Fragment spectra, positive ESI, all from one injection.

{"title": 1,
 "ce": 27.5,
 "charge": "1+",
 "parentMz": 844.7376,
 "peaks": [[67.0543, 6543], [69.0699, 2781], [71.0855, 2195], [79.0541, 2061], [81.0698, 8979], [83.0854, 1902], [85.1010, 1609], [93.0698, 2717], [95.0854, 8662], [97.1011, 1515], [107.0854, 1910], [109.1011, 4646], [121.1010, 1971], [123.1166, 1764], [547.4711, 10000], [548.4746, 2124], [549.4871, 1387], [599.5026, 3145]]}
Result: triacylglycerol; TG 50:4; C53H94O6; [M+NH4]+.
Annotated peaks: 67.0543 = C5H7+; 69.0699 = C5H9+; 71.0855 = C5H11+; 79.0541 = C6H7+; 81.0698 = C6H9+; 83.0854 = C6H11+; 85.1010 = C6H13+; 93.0698 = C7H9+; 95.0854 = C7H11+; 97.1011 = C7H13+; 107.0854 = C8H11+; 109.1011 = C8H13+; 547.4711 = C35H63O4+; 549.4871 = C35H65O4+; 599.5026 = C39H67O4+

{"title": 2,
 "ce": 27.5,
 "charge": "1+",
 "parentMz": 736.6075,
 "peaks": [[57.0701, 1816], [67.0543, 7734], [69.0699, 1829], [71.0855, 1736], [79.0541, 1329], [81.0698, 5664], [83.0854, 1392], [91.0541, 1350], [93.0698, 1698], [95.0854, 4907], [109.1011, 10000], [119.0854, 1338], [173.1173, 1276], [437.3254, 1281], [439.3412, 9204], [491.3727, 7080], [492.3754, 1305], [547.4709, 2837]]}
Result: Composition C44H82NO7+; not identified further. Estimated probability 0.97.
Annotated peaks: 57.0701 = C4H9+; 67.0543 = C5H7+; 69.0699 = C5H9+; 71.0855 = C5H11+; 79.0541 = C6H7+; 81.0698 = C6H9+; 83.0854 = C6H11+; 91.0541 = C7H7+; 93.0698 = C7H9+; 95.0854 = C7H11+; 109.1011 = C8H13+; 119.0854 = C9H11+; 173.1173 = C9H17O3+; 437.3254 = C26H45O5+; 439.3412 = C26H47O5+; 491.3727 = C30H51O5+; 547.4709 = C35H63O4+ (C9H19NO3 lost)

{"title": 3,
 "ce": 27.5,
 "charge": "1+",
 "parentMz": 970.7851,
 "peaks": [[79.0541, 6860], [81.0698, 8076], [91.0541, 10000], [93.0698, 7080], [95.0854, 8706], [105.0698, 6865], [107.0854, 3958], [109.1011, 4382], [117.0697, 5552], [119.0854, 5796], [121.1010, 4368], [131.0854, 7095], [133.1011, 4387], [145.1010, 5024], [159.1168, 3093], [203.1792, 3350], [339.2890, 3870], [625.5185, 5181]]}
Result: Best ion formula, uncertain: C63H104NO6+.
Annotated peaks: 79.0541 = C6H7+; 81.0698 = C6H9+; 91.0541 = C7H7+; 93.0698 = C7H9+; 95.0854 = C7H11+; 105.0698 = C8H9+; 107.0854 = C8H11+; 109.1011 = C8H13+; 117.0697 = C9H9+; 119.0854 = C9H11+; 131.0854 = C10H11+; 133.1011 = C10H13+; 145.1010 = C11H13+; 159.1168 = C12H15+; 203.1792 = C15H23+; 339.2890 = C21H39O3+; 625.5185 = C41H69O4+

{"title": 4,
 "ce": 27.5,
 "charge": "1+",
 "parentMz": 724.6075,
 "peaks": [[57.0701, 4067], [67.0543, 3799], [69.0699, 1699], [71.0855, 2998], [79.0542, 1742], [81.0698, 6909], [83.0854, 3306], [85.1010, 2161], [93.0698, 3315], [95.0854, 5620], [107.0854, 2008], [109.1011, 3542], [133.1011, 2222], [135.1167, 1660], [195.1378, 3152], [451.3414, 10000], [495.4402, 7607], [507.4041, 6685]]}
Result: Ion C43H82NO7+; neutral C43H81NO7, RDBE 4; structure open.
Annotated peaks: 57.0701 = C4H9+; 67.0543 = C5H7+; 69.0699 = C5H9+; 71.0855 = C5H11+; 79.0542 = C6H7+; 81.0698 = C6H9+; 83.0854 = C6H11+; 85.1010 = C6H13+; 93.0698 = C7H9+; 95.0854 = C7H11+; 107.0854 = C8H11+; 109.1011 = C8H13+; 133.1011 = C10H13+; 135.1167 = C10H15+; 195.1378 = C12H19O2+; 451.3414 = C27H47O5+; 495.4402 = C31H59O4+; 507.4041 = C31H55O5+

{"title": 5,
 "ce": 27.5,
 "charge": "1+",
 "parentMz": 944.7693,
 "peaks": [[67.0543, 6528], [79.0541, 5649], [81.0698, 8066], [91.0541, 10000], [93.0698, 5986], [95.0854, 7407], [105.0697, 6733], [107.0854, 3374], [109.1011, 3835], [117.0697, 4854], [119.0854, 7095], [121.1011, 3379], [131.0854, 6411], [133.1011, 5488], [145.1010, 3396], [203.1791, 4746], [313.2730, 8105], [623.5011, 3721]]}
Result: C61H98O6, seen as [M+NH4]+: TG 58:10. Only the total of carbons and double bonds is known. Class: triacylglycerol.
Annotated peaks: 91.0541 = C7H7+; 93.0698 = C7H9+; 95.0854 = C7H11+; 105.0697 = C8H9+; 107.0854 = C8H11+; 109.1011 = C8H13+; 117.0697 = C9H9+; 119.0854 = C9H11+; 131.0854 = C10H11+; 133.1011 = C10H13+; 145.1010 = C11H13+; 203.1791 = C15H23+; 313.2730 = C19H37O3+; 623.5011 = C41H67O4+

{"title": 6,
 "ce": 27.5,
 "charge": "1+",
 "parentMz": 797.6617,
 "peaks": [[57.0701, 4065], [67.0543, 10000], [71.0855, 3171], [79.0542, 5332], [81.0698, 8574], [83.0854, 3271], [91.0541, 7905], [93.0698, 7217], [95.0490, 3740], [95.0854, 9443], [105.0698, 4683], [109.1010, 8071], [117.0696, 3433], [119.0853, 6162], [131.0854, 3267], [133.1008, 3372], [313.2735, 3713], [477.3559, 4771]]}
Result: Best ion formula, uncertain: C49H90NaO6+.
Annotated peaks: 57.0701 = C4H9+; 67.0543 = C5H7+; 71.0855 = C5H11+; 79.0542 = C6H7+; 81.0698 = C6H9+; 83.0854 = C6H11+; 91.0541 = C7H7+; 93.0698 = C7H9+; 95.0490 = C6H7O+; 95.0854 = C7H11+; 105.0698 = C8H9+; 109.1010 = C8H13+; 117.0696 = C9H9+; 119.0853 = C9H11+; 131.0854 = C10H11+; 133.1008 = C10H13+; 313.2735 = C19H37O3+; 477.3559 = C29H49O5+

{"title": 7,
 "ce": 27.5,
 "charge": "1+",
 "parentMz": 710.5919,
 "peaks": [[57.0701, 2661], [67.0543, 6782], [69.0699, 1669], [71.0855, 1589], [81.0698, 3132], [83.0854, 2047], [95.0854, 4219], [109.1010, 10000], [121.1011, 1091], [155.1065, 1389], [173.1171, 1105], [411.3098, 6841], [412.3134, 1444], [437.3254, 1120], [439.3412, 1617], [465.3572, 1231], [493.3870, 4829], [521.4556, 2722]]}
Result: Best ion formula, uncertain: C42H80NO7+.
Annotated peaks: 57.0701 = C4H9+; 67.0543 = C5H7+; 69.0699 = C5H9+; 71.0855 = C5H11+; 81.0698 = C6H9+; 83.0854 = C6H11+; 95.0854 = C7H11+; 109.1010 = C8H13+; 155.1065 = C9H15O2+; 173.1171 = C9H17O3+; 411.3098 = C24H43O5+; 437.3254 = C26H45O5+; 439.3412 = C26H47O5+; 465.3572 = C28H49O5+; 493.3870 = C30H53O5+; 521.4556 = C33H61O4+ (C9H19NO3 lost)

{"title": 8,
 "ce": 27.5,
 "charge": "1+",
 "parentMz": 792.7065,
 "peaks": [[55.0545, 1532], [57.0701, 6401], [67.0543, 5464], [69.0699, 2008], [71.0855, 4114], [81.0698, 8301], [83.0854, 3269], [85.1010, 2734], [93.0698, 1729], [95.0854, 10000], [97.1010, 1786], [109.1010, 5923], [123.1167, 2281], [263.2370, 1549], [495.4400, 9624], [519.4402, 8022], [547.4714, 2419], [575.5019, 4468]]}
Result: Lipid: TG 46:2 (C49H90O6, [M+NH4]+). Sum composition; the individual chains are not resolved.
Annotated peaks: 55.0545 = C4H7+; 57.0701 = C4H9+; 67.0543 = C5H7+; 69.0699 = C5H9+; 71.0855 = C5H11+; 81.0698 = C6H9+; 83.0854 = C6H11+; 85.1010 = C6H13+; 93.0698 = C7H9+; 95.0854 = C7H11+; 97.1010 = C7H13+; 109.1010 = C8H13+; 263.2370 = C18H31O+; 495.4400 = C31H59O4+; 519.4402 = C33H59O4+; 547.4714 = C35H63O4+; 575.5019 = C37H67O4+
